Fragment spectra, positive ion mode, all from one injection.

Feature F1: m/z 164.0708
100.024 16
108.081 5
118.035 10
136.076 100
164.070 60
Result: Ion formula C9H10NO2+; adduct and structure open. Confidence 1.00. Observed at 9.9 min.
Peak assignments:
  108.081: C7H10N+
  136.076: C8H10NO+
  164.070: precursor

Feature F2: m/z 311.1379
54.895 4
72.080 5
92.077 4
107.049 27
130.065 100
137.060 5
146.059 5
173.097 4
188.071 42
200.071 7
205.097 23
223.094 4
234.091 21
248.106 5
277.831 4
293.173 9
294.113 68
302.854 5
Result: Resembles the [M+H]+ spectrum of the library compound (O=C(O)C(Cc1c[nH]c2ccccc12)NCc1ccco1, m/z 285.1234); the precursor differs by +C2H2. 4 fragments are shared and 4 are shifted. That gives C18H18N2O3 ([M+H]+). The link is tentative. Observed at 9.9 min.
Peak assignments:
  107.049: C7H7O+
  130.065: C9H8N+
  146.059: C9H8NO+
  188.071: C11H10NO2+
  200.071: C12H10NO2+
  234.091: C16H12NO+
  248.106: C17H14NO+
  294.113: C18H16NO3+

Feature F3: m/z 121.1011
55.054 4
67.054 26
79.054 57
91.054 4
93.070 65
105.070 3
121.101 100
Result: Ion formula C9H13+; adduct and structure open. Confidence 1.00. Observed at 9.9 min.
Peak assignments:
  55.054: C4H7+
  67.054: C5H7+
  79.054: C6H7+
  91.054: C7H7+
  93.070: C7H9+
  105.070: C8H9+
  121.101: precursor

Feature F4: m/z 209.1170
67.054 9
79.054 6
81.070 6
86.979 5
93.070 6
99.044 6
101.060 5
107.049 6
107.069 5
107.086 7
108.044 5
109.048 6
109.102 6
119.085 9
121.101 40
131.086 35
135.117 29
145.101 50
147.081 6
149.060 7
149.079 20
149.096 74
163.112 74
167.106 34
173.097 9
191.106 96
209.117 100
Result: Likely formula C12H16O3 ([M+H]+, ion C12H17O3+). Confidence 0.92. Observed at 9.9 min.
Peak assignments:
  67.054: C5H7+
  79.054: C6H7+
  81.070: C6H9+
  93.070: C7H9+
  99.044: C5H7O2+
  101.060: C5H9O2+
  107.049: C7H7O+
  107.086: C8H11+
  109.102: C8H13+
  119.085: C9H11+
  121.101: C9H13+
  131.086: C10H11+
  135.117: C10H15+
  145.101: C11H13+
  147.081: C10H11O+
  149.060: C9H9O2+
  149.096: C10H13O+
  163.112: C11H15O+
  167.106: C10H15O2+
  173.097: C12H13O+
  191.106: C12H15O2+
  209.117: precursor

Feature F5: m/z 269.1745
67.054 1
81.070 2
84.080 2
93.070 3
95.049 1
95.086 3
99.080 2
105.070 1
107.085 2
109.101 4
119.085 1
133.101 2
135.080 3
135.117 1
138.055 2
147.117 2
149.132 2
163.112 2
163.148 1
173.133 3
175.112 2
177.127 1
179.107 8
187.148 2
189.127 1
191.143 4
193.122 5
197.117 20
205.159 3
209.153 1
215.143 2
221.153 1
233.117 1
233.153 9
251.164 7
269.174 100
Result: Ion formula C15H25O4+; adduct and structure open. Confidence 1.00. Observed at 9.9 min.
Peak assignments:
  67.054: C5H7+
  81.070: C6H9+
  93.070: C7H9+
  95.049: C6H7O+
  95.086: C7H11+
  99.080: C6H11O+
  105.070: C8H9+
  107.085: C8H11+
  109.101: C8H13+
  119.085: C9H11+
  133.101: C10H13+
  135.080: C9H11O+
  135.117: C10H15+
  147.117: C11H15+
  149.132: C11H17+
  163.112: C11H15O+
  163.148: C12H19+
  173.133: C13H17+
  175.112: C12H15O+
  177.127: C12H17O+
  179.107: C11H15O2+
  187.148: C14H19+
  189.127: C13H17O+
  191.143: C13H19O+
  193.122: C12H17O2+
  197.117: C11H17O3+
  205.159: C14H21O+
  209.153: C13H21O2+
  215.143: C15H19O+
  221.153: C14H21O2+
  233.153: C15H21O2+
  251.164: C15H23O3+
  269.174: precursor

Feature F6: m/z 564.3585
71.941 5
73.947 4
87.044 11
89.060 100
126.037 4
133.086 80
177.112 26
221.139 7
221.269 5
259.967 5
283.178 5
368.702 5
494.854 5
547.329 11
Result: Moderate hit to dodecaethylene glycol, C(COCCOCCO)OCCOCCOCCOCCOCCOCCOCCOCCOCCO; C24H50O13 as [M+NH4]+. The formula is firmer than the structure. Belongs to Organooxygen compounds. Observed at 10.0 min.
Peak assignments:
  87.044: C4H7O2+
  89.060: C4H9O2+
  133.086: C6H13O3+
  177.112: C8H17O4+
  221.139: C10H21O5+

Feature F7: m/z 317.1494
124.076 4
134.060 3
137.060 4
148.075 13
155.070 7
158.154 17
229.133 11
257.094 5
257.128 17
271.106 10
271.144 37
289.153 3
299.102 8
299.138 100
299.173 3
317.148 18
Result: Likely formula C17H20N2O4 ([M+H]+, ion C17H21N2O4+). Confidence 0.87. Observed at 10.0 min.
Peak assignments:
  124.076: C7H10NO+
  148.075: C9H10NO+
  155.070: C8H11O3+
  229.133: C14H17N2O+
  257.128: C15H17N2O2+
  271.144: C16H19N2O2+
  299.138: C17H19N2O3+
  317.148: precursor

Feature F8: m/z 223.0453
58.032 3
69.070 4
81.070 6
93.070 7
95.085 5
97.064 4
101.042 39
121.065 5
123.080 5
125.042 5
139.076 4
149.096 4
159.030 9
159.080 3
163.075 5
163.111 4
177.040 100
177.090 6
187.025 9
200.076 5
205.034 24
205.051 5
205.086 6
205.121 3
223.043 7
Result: Likely formula C8H14O3S2 ([M+H]+, ion C8H15O3S2+). Confidence 0.95. Observed at 10.0 min.
Peak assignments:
  81.070: C6H9+
  93.070: C7H9+
  95.085: C7H11+
  101.042: C5H9S+
  121.065: C8H9O+
  123.080: C8H11O+
  125.042: C7H9S+
  159.030: C7H11S2+
  177.040: C7H13OS2+
  187.025: C8H11OS2+
  205.034: C8H13O2S2+
  223.043: precursor
Structure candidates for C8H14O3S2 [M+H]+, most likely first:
  O=C(O)C(O)CCCC1CCSS1 (in silico) (0.16)
  5-(1-oxodithiolan-3-yl)pentanoic acid, O=C(O)CCCCC1CC[S+]([O-])S1 (0.07)
  2-(dithiolan-4-yl)-2-hydroxypentanoic acid, CCCC(O)(C(=O)O)C1CSSC1 (0.03)
  5-(2-oxodithiolan-3-yl)pentanoic acid, O=C(O)CCCCC1CCS[S+]1[O-] (0.03)
  5-(5-hydroxydithiolan-3-yl)pentanoic acid, O=C(O)CCCCC1CC(O)SS1 (0.03)
  not listed (0.68)

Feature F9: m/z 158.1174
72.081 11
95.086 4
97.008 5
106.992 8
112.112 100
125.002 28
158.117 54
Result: Ion formula C8H16NO2+; adduct and structure open. Class: Carboxylic acids and derivatives. Confidence 0.99. Observed at 10.0 min.
Peak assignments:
  72.081: C4H10N+
  112.112: C7H14N+
  158.117: precursor
Structure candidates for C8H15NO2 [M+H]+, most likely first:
  2-aminooct-5-enoic acid, CCC=CCCC(N)C(=O)O (0.14)
  5-propylpyrrolidine-2-carboxylic acid, CCCC1CCC(C(=O)O)N1 (0.04)
  not listed (0.82)

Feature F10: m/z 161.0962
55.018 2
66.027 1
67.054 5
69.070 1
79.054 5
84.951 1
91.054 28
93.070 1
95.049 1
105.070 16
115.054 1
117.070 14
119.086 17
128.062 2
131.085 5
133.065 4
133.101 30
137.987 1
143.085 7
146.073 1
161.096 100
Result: Ion formula C11H13O+; adduct and structure open. Confidence 1.00. Observed at 10.0 min.
Peak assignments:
  55.018: C3H3O+
  67.054: C5H7+
  79.054: C6H7+
  91.054: C7H7+
  95.049: C6H7O+
  105.070: C8H9+
  115.054: C9H7+
  117.070: C9H9+
  119.086: C9H11+
  131.085: C10H11+
  133.065: C9H9O+
  133.101: C10H13+
  143.085: C11H11+
  161.096: precursor

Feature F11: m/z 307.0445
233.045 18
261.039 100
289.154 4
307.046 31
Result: Ion formula C14H11O8+; adduct and structure open. Confidence 0.99. Observed at 10.0 min.
Peak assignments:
  233.045: C12H9O5+
  261.039: C13H9O6+
  307.046: precursor

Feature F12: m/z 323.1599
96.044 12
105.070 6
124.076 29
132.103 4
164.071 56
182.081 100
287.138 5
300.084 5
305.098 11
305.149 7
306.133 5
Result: Best ion formula, uncertain: C16H23N2O5+. Confidence 0.51. Observed at 10.0 min.
Peak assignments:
  96.044: C5H6NO+
  105.070: C8H9+
  124.076: C7H10NO+
  164.071: C9H10NO2+
  182.081: C9H12NO3+
  287.138: C16H19N2O3+
  305.149: C16H21N2O4+
  306.133: C16H20NO5+

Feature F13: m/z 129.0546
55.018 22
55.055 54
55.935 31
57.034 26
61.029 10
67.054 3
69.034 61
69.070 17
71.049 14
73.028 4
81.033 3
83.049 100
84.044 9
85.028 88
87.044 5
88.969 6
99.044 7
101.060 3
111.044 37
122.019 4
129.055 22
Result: Ion formula C6H9O3+; adduct and structure open. Confidence 1.00. Observed at 10.0 min.
Peak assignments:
  55.018: C3H3O+
  55.055: C4H7+
  57.034: C3H5O+
  61.029: C2H5O2+
  69.034: C4H5O+
  71.049: C4H7O+
  83.049: C5H7O+
  85.028: C4H5O2+
  87.044: C4H7O2+
  99.044: C5H7O2+
  111.044: C6H7O2+
  129.055: precursor

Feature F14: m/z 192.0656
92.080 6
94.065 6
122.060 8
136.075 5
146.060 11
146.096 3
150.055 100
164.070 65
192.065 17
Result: Ion formula C10H10NO3+; adduct and structure open. Confidence 1.00. Observed at 10.0 min.
Peak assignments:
  94.065: C6H8N+
  122.060: C7H8NO+
  136.075: C8H10NO+
  146.060: C9H8NO+
  150.055: C8H8NO2+
  164.070: C9H10NO2+
  192.065: precursor

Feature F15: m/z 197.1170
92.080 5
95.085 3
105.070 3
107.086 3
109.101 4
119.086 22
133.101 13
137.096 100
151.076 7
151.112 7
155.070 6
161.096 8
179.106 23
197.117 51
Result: Ion formula C11H17O3+; adduct and structure open. Confidence 1.00. Observed at 10.0 min.
Peak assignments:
  109.101: C8H13+
  119.086: C9H11+
  133.101: C10H13+
  137.096: C9H13O+
  151.076: C9H11O2+
  151.112: C10H15O+
  155.070: C8H11O3+
  161.096: C11H13O+
  179.106: C11H15O2+
  197.117: precursor

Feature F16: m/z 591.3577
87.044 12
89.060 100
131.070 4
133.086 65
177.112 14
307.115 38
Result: HO-PEG13-OH, OCCOCCOCCOCCOCCOCCOCCOCCOCCOCCOCCOCCOCCO; C26H54O14, [M+H]+. No standard was run. Class: Organooxygen compounds. Confidence 0.96. Observed at 10.0 min.
Peak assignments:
  87.044: C4H7O2+
  89.060: C4H9O2+ (*CCOCCO)
  131.070: C6H11O3+
  133.086: C6H13O3+ (*CCOCCOCCO)
  177.112: C8H17O4+ (*CCOCCOCCOCCO)
Structure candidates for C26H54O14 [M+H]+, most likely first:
  HO-PEG13-OH, OCCOCCOCCOCCOCCOCCOCCOCCOCCOCCOCCOCCOCCO (0.96)
  not listed (0.04)

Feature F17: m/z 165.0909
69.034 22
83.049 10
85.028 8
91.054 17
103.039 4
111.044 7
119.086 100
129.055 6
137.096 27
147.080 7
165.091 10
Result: Ion formula C10H13O2+; adduct and structure open. Confidence 1.00. Observed at 10.0 min.
Peak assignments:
  69.034: C4H5O+
  83.049: C5H7O+
  85.028: C4H5O2+
  91.054: C7H7+
  111.044: C6H7O2+
  119.086: C9H11+
  137.096: C9H13O+
  147.080: C10H11O+
  165.091: precursor

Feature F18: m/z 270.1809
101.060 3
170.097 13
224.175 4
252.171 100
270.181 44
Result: Likely formula C13H23N3O3 ([M+H]+, ion C13H24N3O3+). Confidence 0.83. Observed at 10.1 min.
Peak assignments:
  170.097: C12H12N+
  252.171: C13H22N3O2+
  270.181: precursor

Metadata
Organism or sample type: Homo sapiens
Material: stool
Treatment: omnivore diet
Method: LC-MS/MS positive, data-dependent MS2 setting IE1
Extract: lyophilized
Data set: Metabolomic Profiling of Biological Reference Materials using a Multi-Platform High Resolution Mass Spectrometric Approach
Tags: Metabolomics, Biofluid
